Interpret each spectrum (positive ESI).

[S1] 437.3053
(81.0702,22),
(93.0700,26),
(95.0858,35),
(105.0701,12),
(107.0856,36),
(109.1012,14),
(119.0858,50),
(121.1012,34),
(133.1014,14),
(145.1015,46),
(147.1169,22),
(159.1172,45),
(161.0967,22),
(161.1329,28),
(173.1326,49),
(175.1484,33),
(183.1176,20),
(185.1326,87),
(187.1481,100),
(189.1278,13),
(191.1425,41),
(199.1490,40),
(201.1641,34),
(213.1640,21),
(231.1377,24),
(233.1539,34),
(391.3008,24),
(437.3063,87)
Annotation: Composition C29H41O3+; not identified further. (p = 1.00). RT = 314 s.
Peaks:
  81.0702: C6H9+
  93.0700: C7H9+
  95.0858: C7H11+
  105.0701: C8H9+
  107.0856: C8H11+
  109.1012: C8H13+
  119.0858: C9H11+
  121.1012: C9H13+
  133.1014: C10H13+
  145.1015: C11H13+
  147.1169: C11H15+
  159.1172: C12H15+
  161.0967: C11H13O+
  161.1329: C12H17+
  173.1326: C13H17+
  175.1484: C13H19+
  183.1176: C14H15+
  185.1326: C14H17+
  187.1481: C14H19+
  189.1278: C13H17O+
  191.1425: C13H19O+
  199.1490: C15H19+
  201.1641: C15H21+
  213.1640: C16H21+
  231.1377: C15H19O2+
  233.1539: C15H21O2+
  391.3008: C28H39O+ (CH2O2 lost)
  437.3063: precursor

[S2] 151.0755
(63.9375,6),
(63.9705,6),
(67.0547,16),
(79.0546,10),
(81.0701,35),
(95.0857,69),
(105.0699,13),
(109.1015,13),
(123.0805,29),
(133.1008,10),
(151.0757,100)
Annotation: Composition C9H11O2+; not identified further. (p = 1.00). RT = 317 s.
Peaks:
  67.0547: C5H7+ (C4H4O2 lost)
  79.0546: C6H7+ (C3H4O2 lost)
  81.0701: C6H9+ (C3H2O2 lost)
  95.0857: C7H11+ (C2O2 lost)
  105.0699: C8H9+ (CH2O2 lost)
  123.0805: C8H11O+ (CO lost)
  151.0757: precursor

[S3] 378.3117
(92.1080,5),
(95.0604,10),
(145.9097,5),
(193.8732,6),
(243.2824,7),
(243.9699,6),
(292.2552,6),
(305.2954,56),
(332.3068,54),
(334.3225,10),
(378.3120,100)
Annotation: Likely formula C22H39N3O2 ([M+H]+, ion C22H40N3O2+). Class: Carboxylic acids and derivatives. (p = 0.92). RT = 317 s.
Chance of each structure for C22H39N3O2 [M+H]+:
  CCCCCCCCCCCCCCCC1NC(C(=O)O)Cc2[nH]cnc21 (in silico): 0.19
  something else: 0.81
Peaks:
  95.0604: C5H7N2+
  305.2954: C20H37N2+ (C2H3NO2 lost)
  332.3068: C21H38N3+ (CH2O2 lost)
  334.3225: C21H40N3+ (CO2 lost)
  378.3120: precursor

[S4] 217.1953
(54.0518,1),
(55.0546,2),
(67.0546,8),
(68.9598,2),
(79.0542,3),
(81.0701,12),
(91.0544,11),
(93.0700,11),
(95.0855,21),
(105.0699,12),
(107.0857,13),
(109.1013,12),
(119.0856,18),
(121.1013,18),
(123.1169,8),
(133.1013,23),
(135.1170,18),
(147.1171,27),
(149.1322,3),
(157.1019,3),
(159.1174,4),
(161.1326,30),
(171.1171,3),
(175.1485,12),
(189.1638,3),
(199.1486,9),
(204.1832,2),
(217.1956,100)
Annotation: Composition C16H25+; not identified further. (p = 1.00). RT = 318 s.
Peaks:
  55.0546: C4H7+ (C12H18 lost)
  67.0546: C5H7+ (C11H18 lost)
  79.0542: C6H7+ (C10H18 lost)
  81.0701: C6H9+ (C10H16 lost)
  91.0544: C7H7+ (C9H18 lost)
  93.0700: C7H9+ (C9H16 lost)
  95.0855: C7H11+ (C9H14 lost)
  105.0699: C8H9+ (C8H16 lost)
  107.0857: C8H11+ (C8H14 lost)
  109.1013: C8H13+ (C8H12 lost)
  119.0856: C9H11+ (C7H14 lost)
  121.1013: C9H13+ (C7H12 lost)
  123.1169: C9H15+ (C7H10 lost)
  133.1013: C10H13+ (C6H12 lost)
  135.1170: C10H15+ (C6H10 lost)
  147.1171: C11H15+ (C5H10 lost)
  149.1322: C11H17+ (C5H8 lost)
  159.1174: C12H15+ (C4H10 lost)
  161.1326: C12H17+ (C4H8 lost)
  175.1485: C13H19+ (C3H6 lost)
  189.1638: C14H21+ (C2H4 lost)
  217.1956: precursor

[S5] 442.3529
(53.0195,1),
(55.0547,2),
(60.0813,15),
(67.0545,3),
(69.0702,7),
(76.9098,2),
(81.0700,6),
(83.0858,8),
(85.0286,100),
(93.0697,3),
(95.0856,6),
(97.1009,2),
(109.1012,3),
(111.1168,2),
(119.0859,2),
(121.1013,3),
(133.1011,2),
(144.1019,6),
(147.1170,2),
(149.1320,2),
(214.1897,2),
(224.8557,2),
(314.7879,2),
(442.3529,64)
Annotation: Fragments are those of a acylcarnitine. Mass fits CAR 18:1;O, C25H47NO5, as [M+H]+. RT = 319 s.
Peaks:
  60.0813: C3H10N+
  69.0702: C5H9+
  81.0700: C6H9+
  83.0858: C6H11+
  85.0286: C4H5O2+
  95.0856: C7H11+
  144.1019: C7H14NO2+
  442.3529: precursor

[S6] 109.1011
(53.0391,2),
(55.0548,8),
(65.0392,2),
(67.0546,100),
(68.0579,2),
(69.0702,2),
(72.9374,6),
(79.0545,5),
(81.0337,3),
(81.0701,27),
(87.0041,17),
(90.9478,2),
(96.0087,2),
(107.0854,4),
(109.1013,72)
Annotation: Composition C8H13+; not identified further. (p = 1.00). RT = 320 s.
Peaks:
  55.0548: C4H7+ (C4H6 lost)
  67.0546: C5H7+ (C3H6 lost)
  79.0545: C6H7+ (C2H6 lost)
  81.0701: C6H9+ (C2H4 lost)
  109.1013: precursor

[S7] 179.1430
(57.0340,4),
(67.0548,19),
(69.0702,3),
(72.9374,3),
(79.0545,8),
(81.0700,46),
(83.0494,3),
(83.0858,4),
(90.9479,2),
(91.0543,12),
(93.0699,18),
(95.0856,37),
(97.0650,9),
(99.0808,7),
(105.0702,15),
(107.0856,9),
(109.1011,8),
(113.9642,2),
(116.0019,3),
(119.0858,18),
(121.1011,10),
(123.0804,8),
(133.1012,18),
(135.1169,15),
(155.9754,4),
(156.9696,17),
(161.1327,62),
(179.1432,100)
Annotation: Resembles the [M+H-2H2O]+ spectrum of 12-Hydroxy lauric acid (O=C(O)CCCCCCCCCCCO, m/z 181.1587); the precursor differs by -H2. 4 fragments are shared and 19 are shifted. That gives C12H19O+. Treat the relationship as a lead only. RT = 320 s.
Peaks:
  57.0340: C3H5O+ (C9H14 lost)
  67.0548: C5H7+ (C7H12O lost)
  69.0702: C5H9+ (C7H10O lost)
  79.0545: C6H7+ (C6H12O lost)
  81.0700: C6H9+ (C6H10O lost)
  83.0494: C5H7O+ (C7H12 lost)
  83.0858: C6H11+ (C6H8O lost)
  91.0543: C7H7+ (C5H12O lost)
  93.0699: C7H9+ (C5H10O lost)
  95.0856: C7H11+ (C5H8O lost)
  97.0650: C6H9O+ (C6H10 lost)
  99.0808: C6H11O+ (C6H8 lost)
  105.0702: C8H9+ (C4H10O lost)
  107.0856: C8H11+ (C4H8O lost)
  109.1011: C8H13+ (C4H6O lost)
  119.0858: C9H11+ (C3H8O lost)
  121.1011: C9H13+ (C3H6O lost)
  123.0804: C8H11O+ (C4H8 lost)
  133.1012: C10H13+ (C2H6O lost)
  135.1169: C10H15+ (C2H4O lost)
  161.1327: C12H17+ (H2O lost)
  179.1432: precursor

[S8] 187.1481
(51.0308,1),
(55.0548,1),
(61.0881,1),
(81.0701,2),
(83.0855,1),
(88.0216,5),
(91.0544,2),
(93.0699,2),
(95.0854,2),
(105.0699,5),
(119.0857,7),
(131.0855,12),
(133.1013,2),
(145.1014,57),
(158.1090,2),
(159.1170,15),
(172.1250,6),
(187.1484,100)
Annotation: Composition C14H19+; not identified further. (p = 1.00). RT = 320 s.
Peaks:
  91.0544: C7H7+ (C7H12 lost)
  93.0699: C7H9+ (C7H10 lost)
  105.0699: C8H9+ (C6H10 lost)
  119.0857: C9H11+ (C5H8 lost)
  131.0855: C10H11+ (C4H8 lost)
  145.1014: C11H13+ (C3H6 lost)
  159.1170: C12H15+ (C2H4 lost)
  187.1484: precursor

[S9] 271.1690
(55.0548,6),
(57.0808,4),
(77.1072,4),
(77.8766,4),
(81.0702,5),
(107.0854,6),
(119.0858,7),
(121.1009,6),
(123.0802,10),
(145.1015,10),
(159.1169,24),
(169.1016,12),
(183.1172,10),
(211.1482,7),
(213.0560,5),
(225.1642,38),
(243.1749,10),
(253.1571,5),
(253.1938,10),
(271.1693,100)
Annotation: Composition C18H23O2+; not identified further. (p = 0.98). RT = 322 s.
Peaks:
  55.0548: C4H7+
  81.0702: C6H9+ (C12H14O2 lost)
  107.0854: C8H11+ (C10H12O2 lost)
  119.0858: C9H11+ (C9H12O2 lost)
  121.1009: C9H13+ (C9H10O2 lost)
  123.0802: C8H11O+ (C10H12O lost)
  145.1015: C11H13+ (C7H10O2 lost)
  159.1169: C12H15+ (C6H8O2 lost)
  169.1016: C13H13+ (C5H10O2 lost)
  183.1172: C14H15+ (C4H8O2 lost)
  211.1482: C16H19+ (C2H4O2 lost)
  225.1642: C17H21+ (CH2O2 lost)
  243.1749: C17H23O+ (CO lost)
  271.1693: precursor

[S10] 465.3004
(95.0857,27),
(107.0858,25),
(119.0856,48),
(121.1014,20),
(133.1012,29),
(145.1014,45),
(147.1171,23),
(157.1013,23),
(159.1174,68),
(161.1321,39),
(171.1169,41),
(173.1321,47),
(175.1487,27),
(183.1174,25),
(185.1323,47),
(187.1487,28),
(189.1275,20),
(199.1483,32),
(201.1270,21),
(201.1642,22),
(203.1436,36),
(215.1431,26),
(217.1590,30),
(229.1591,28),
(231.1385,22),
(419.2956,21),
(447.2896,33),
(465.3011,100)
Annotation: Composition C30H41O4+; not identified further. (p = 0.98). RT = 323 s.
Peaks:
  95.0857: C7H11+
  107.0858: C8H11+
  119.0856: C9H11+
  121.1014: C9H13+
  133.1012: C10H13+
  145.1014: C11H13+
  147.1171: C11H15+
  157.1013: C12H13+
  159.1174: C12H15+
  161.1321: C12H17+
  171.1169: C13H15+
  173.1321: C13H17+
  175.1487: C13H19+
  183.1174: C14H15+
  185.1323: C14H17+
  187.1487: C14H19+
  189.1275: C13H17O+
  199.1483: C15H19+
  201.1270: C14H17O+
  201.1642: C15H21+
  203.1436: C14H19O+
  215.1431: C15H19O+
  217.1590: C15H21O+
  229.1591: C16H21O+
  231.1385: C15H19O2+
  419.2956: C29H39O2+ (CH2O2 lost)
  447.2896: C30H39O3+ (H2O lost)
  465.3011: precursor

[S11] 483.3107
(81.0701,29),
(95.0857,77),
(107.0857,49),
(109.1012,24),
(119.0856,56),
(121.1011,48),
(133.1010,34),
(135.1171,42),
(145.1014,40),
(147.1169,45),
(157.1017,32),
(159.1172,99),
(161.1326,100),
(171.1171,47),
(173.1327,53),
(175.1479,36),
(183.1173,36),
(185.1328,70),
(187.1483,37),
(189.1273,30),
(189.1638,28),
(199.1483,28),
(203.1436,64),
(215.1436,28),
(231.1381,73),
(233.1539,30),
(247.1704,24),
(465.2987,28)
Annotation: Composition C30H43O5+; not identified further. (p = 0.99). RT = 323 s.
Peaks:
  81.0701: C6H9+
  95.0857: C7H11+
  107.0857: C8H11+
  109.1012: C8H13+
  119.0856: C9H11+
  121.1011: C9H13+
  133.1010: C10H13+
  135.1171: C10H15+
  145.1014: C11H13+
  147.1169: C11H15+
  157.1017: C12H13+
  159.1172: C12H15+
  161.1326: C12H17+
  171.1171: C13H15+
  173.1327: C13H17+
  175.1479: C13H19+
  183.1173: C14H15+
  185.1328: C14H17+
  187.1483: C14H19+
  189.1273: C13H17O+
  189.1638: C14H21+
  199.1483: C15H19+
  203.1436: C14H19O+
  215.1436: C15H19O+
  231.1381: C15H19O2+
  233.1539: C15H21O2+
  247.1704: C16H23O2+
  465.2987: C30H41O4+ (H2O lost)

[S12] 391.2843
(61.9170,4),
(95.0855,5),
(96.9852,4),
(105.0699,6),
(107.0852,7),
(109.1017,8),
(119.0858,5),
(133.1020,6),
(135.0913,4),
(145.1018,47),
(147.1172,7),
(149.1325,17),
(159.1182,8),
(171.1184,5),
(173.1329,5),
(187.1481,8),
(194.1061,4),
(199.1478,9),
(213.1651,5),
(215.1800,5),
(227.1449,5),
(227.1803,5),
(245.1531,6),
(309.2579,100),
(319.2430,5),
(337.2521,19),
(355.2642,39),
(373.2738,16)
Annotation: Neutral formula C24H38O4 ([M+H]+); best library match 12-Ketolithocholic acid, SMILES CC(CCC(=O)O)C1CCC2C3CCC4CC(O)CCC4(C)C3CC(=O)C12C. Compound class: Steroids and steroid derivatives. RT = 325 s.
Peaks:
  95.0855: C7H11+
  105.0699: C8H9+
  107.0852: C8H11+
  109.1017: C8H13+
  119.0858: C9H11+
  133.1020: C10H13+
  145.1018: C11H13+
  147.1172: C11H15+
  149.1325: C11H17+
  173.1329: C13H17+
  187.1481: C14H19+
  199.1478: C15H19+ (C9H20O4 lost)
  215.1800: C16H23+ (C8H16O4 lost)
  227.1803: C17H23+ (C7H16O4 lost)
  245.1531: C16H21O2+ (C8H18O2 lost)
  309.2579: C23H33+ (CH6O4 lost)
  319.2430: C24H31+ (H8O4 lost)
  337.2521: C24H33O+ (3 H2O lost)
  355.2642: C24H35O2+ (2 H2O lost)
  373.2738: C24H37O3+ (H2O lost)

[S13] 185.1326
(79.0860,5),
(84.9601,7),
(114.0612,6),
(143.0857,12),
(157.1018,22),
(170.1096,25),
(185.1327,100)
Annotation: Ion formula probably C14H17+. (p = 0.81). RT = 326 s.
Peaks:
  143.0857: C11H11+ (C3H6 lost)
  157.1018: C12H13+ (C2H4 lost)
  170.1096: C13H14+•
  185.1327: precursor

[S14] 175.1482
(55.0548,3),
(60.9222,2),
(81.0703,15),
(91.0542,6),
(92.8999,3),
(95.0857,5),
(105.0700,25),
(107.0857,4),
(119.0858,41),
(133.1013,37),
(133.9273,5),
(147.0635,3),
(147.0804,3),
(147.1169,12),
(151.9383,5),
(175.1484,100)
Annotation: Composition C13H19+; not identified further. (p = 1.00). RT = 327 s.
Peaks:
  55.0548: C4H7+ (C9H12 lost)
  81.0703: C6H9+ (C7H10 lost)
  91.0542: C7H7+ (C6H12 lost)
  95.0857: C7H11+ (C6H8 lost)
  105.0700: C8H9+ (C5H10 lost)
  107.0857: C8H11+ (C5H8 lost)
  119.0858: C9H11+ (C4H8 lost)
  133.1013: C10H13+ (C3H6 lost)
  147.1169: C11H15+ (C2H4 lost)
  175.1484: precursor

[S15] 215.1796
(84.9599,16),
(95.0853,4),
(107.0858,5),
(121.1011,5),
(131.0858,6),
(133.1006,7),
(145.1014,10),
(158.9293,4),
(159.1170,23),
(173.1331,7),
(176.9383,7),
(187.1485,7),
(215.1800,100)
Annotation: Composition C16H23+; not identified further. (p = 1.00). RT = 329 s.
Peaks:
  95.0853: C7H11+ (C9H12 lost)
  107.0858: C8H11+ (C8H12 lost)
  121.1011: C9H13+ (C7H10 lost)
  131.0858: C10H11+ (C6H12 lost)
  133.1006: C10H13+ (C6H10 lost)
  145.1014: C11H13+ (C5H10 lost)
  159.1170: C12H15+ (C4H8 lost)
  173.1331: C13H17+ (C3H6 lost)
  187.1485: C14H19+ (C2H4 lost)
  215.1800: precursor

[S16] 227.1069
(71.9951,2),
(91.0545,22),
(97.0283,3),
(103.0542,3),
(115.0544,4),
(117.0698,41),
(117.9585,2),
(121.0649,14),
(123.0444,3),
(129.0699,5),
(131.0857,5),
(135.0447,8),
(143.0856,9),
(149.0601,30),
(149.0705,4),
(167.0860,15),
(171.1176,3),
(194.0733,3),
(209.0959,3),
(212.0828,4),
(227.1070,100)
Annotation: Composition C15H15O2+; not identified further. (p = 1.00). RT = 332 s.
Peaks:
  91.0545: C7H7+ (C8H8O2 lost)
  97.0283: C5H5O2+ (C10H10 lost)
  103.0542: C8H7+ (C7H8O2 lost)
  115.0544: C9H7+ (C6H8O2 lost)
  117.0698: C9H9+ (C6H6O2 lost)
  121.0649: C8H9O+ (C7H6O lost)
  123.0444: C7H7O2+ (C8H8 lost)
  129.0699: C10H9+ (C5H6O2 lost)
  131.0857: C10H11+ (C5H4O2 lost)
  135.0447: C8H7O2+ (C7H8 lost)
  143.0856: C11H11+ (C4H4O2 lost)
  149.0601: C9H9O2+ (C6H6 lost)
  167.0860: C13H11+ (C2H4O2 lost)
  171.1176: C13H15+ (C2O2 lost)
  209.0959: C15H13O+ (H2O lost)
  212.0828: C14H12O2+•
  227.1070: precursor

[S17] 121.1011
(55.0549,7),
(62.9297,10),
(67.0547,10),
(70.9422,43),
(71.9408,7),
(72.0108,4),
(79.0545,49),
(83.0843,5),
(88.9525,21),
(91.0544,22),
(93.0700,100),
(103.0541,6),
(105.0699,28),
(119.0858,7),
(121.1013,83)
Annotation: Composition C9H13+; not identified further. (p = 1.00). RT = 337 s.
Peaks:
  55.0549: C4H7+ (C5H6 lost)
  67.0547: C5H7+ (C4H6 lost)
  79.0545: C6H7+ (C3H6 lost)
  91.0544: C7H7+ (C2H6 lost)
  93.0700: C7H9+ (C2H4 lost)
  105.0699: C8H9+ (CH4 lost)
  121.1013: precursor

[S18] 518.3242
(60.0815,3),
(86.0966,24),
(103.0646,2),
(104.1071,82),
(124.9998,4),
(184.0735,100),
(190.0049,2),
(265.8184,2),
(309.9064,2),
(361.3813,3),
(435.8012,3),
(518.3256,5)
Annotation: LPC 18:3, C26H48NO7P, [M+H]+; lysophosphatidylcholine by its class-specific fragments. RT = 342 s.
Peaks:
  86.0966: C5H12N+
  104.1071: C5H14NO+
  124.9998: C2H6O4P+
  184.0735: C5H15NO4P+
  518.3256: precursor

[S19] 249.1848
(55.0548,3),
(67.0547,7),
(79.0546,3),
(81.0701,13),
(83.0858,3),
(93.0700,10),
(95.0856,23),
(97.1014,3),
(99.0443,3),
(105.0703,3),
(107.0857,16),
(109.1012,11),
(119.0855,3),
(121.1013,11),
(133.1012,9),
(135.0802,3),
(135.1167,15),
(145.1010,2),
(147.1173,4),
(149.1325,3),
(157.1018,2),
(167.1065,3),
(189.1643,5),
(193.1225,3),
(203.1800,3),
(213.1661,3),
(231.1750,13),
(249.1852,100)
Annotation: Composition C16H25O2+; not identified further. (p = 1.00). RT = 343 s.
Peaks:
  55.0548: C4H7+ (C12H18O2 lost)
  67.0547: C5H7+ (C11H18O2 lost)
  79.0546: C6H7+ (C10H18O2 lost)
  81.0701: C6H9+ (C10H16O2 lost)
  83.0858: C6H11+ (C10H14O2 lost)
  93.0700: C7H9+ (C9H16O2 lost)
  95.0856: C7H11+ (C9H14O2 lost)
  97.1014: C7H13+ (C9H12O2 lost)
  99.0443: C5H7O2+ (C11H18 lost)
  105.0703: C8H9+ (C8H16O2 lost)
  107.0857: C8H11+ (C8H14O2 lost)
  109.1012: C8H13+ (C8H12O2 lost)
  119.0855: C9H11+ (C7H14O2 lost)
  121.1013: C9H13+ (C7H12O2 lost)
  133.1012: C10H13+ (C6H12O2 lost)
  135.0802: C9H11O+ (C7H14O lost)
  135.1167: C10H15+ (C6H10O2 lost)
  145.1010: C11H13+ (C5H12O2 lost)
  147.1173: C11H15+ (C5H10O2 lost)
  149.1325: C11H17+ (C5H8O2 lost)
  167.1065: C10H15O2+ (C6H10 lost)
  189.1643: C14H21+ (C2H4O2 lost)
  193.1225: C12H17O2+ (C4H8 lost)
  203.1800: C15H23+ (CH2O2 lost)
  231.1750: C16H23O+ (H2O lost)
  249.1852: precursor

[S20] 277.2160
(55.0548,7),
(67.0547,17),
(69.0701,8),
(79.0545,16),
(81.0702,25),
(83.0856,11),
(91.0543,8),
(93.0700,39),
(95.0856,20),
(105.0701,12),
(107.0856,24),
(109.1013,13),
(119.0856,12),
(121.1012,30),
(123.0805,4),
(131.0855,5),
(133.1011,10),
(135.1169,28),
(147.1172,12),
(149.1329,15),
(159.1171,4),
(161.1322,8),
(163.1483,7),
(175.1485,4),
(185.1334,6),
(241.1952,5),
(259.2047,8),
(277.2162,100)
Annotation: Composition C18H29O2+; not identified further. (p = 1.00). RT = 343 s.
Peaks:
  55.0548: C4H7+
  67.0547: C5H7+
  69.0701: C5H9+
  79.0545: C6H7+ (C12H22O2 lost)
  81.0702: C6H9+ (C12H20O2 lost)
  83.0856: C6H11+ (C12H18O2 lost)
  91.0543: C7H7+ (C11H22O2 lost)
  93.0700: C7H9+ (C11H20O2 lost)
  95.0856: C7H11+ (C11H18O2 lost)
  105.0701: C8H9+ (C10H20O2 lost)
  107.0856: C8H11+ (C10H18O2 lost)
  109.1013: C8H13+ (C10H16O2 lost)
  119.0856: C9H11+ (C9H18O2 lost)
  121.1012: C9H13+ (C9H16O2 lost)
  123.0805: C8H11O+ (C10H18O lost)
  131.0855: C10H11+ (C8H18O2 lost)
  133.1011: C10H13+ (C8H16O2 lost)
  135.1169: C10H15+ (C8H14O2 lost)
  147.1172: C11H15+ (C7H14O2 lost)
  149.1329: C11H17+ (C7H12O2 lost)
  159.1171: C12H15+ (C6H14O2 lost)
  161.1322: C12H17+ (C6H12O2 lost)
  163.1483: C12H19+ (C6H10O2 lost)
  175.1485: C13H19+ (C5H10O2 lost)
  241.1952: C18H25+ (2 H2O lost)
  277.2162: precursor

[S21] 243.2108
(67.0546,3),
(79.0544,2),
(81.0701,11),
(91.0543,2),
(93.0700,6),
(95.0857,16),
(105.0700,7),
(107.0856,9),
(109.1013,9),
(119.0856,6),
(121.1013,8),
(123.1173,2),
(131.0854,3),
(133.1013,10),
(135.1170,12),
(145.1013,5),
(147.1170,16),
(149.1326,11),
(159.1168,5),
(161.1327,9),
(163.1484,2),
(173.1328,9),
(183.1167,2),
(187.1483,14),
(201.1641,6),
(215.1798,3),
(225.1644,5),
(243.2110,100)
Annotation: Composition C18H27+; not identified further. (p = 1.00). RT = 344 s.
Peaks:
  67.0546: C5H7+ (C13H20 lost)
  79.0544: C6H7+ (C12H20 lost)
  81.0701: C6H9+ (C12H18 lost)
  91.0543: C7H7+ (C11H20 lost)
  93.0700: C7H9+ (C11H18 lost)
  95.0857: C7H11+ (C11H16 lost)
  105.0700: C8H9+ (C10H18 lost)
  107.0856: C8H11+ (C10H16 lost)
  109.1013: C8H13+ (C10H14 lost)
  119.0856: C9H11+ (C9H16 lost)
  121.1013: C9H13+ (C9H14 lost)
  123.1173: C9H15+ (C9H12 lost)
  131.0854: C10H11+ (C8H16 lost)
  133.1013: C10H13+ (C8H14 lost)
  135.1170: C10H15+ (C8H12 lost)
  145.1013: C11H13+ (C7H14 lost)
  147.1170: C11H15+ (C7H12 lost)
  149.1326: C11H17+ (C7H10 lost)
  159.1168: C12H15+ (C6H12 lost)
  161.1327: C12H17+ (C6H10 lost)
  163.1484: C12H19+ (C6H8 lost)
  173.1328: C13H17+ (C5H10 lost)
  187.1483: C14H19+ (C4H8 lost)
  201.1641: C15H21+ (C3H6 lost)
  215.1798: C16H23+ (C2H4 lost)
  243.2110: precursor

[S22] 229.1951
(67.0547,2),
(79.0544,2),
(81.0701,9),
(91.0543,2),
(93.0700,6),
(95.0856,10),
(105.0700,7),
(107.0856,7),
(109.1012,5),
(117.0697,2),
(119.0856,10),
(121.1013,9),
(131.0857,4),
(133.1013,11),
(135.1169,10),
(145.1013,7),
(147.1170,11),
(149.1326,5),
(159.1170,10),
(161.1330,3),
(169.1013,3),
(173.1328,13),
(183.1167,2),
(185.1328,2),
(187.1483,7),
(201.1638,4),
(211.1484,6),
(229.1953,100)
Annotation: Composition C17H25+; not identified further. (p = 0.99). RT = 344 s.
Peaks:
  67.0547: C5H7+ (C12H18 lost)
  79.0544: C6H7+ (C11H18 lost)
  81.0701: C6H9+ (C11H16 lost)
  91.0543: C7H7+ (C10H18 lost)
  93.0700: C7H9+ (C10H16 lost)
  95.0856: C7H11+ (C10H14 lost)
  105.0700: C8H9+ (C9H16 lost)
  107.0856: C8H11+ (C9H14 lost)
  109.1012: C8H13+ (C9H12 lost)
  117.0697: C9H9+ (C8H16 lost)
  119.0856: C9H11+ (C8H14 lost)
  121.1013: C9H13+ (C8H12 lost)
  131.0857: C10H11+ (C7H14 lost)
  133.1013: C10H13+ (C7H12 lost)
  135.1169: C10H15+ (C7H10 lost)
  145.1013: C11H13+ (C6H12 lost)
  147.1170: C11H15+ (C6H10 lost)
  149.1326: C11H17+ (C6H8 lost)
  159.1170: C12H15+ (C5H10 lost)
  161.1330: C12H17+ (C5H8 lost)
  173.1328: C13H17+ (C4H8 lost)
  185.1328: C14H17+ (C3H8 lost)
  187.1483: C14H19+ (C3H6 lost)
  201.1638: C15H21+ (C2H4 lost)
  229.1953: precursor

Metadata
Source: Mus musculus
Acquired on: Q Exactive
Treatment: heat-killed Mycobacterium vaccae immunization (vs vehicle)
Social defeat: SD
Time: day 62
Setting: chronic disruption of rhythms
Strain: C57BL/6N
Material: feces
Latitude and longitude as deposited: 40.10 N, 107.25 W
Method: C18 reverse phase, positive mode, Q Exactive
Title: ONR Primary - Stool
Keywords: GNPS, stool, sleep, metabolomics
MassIVE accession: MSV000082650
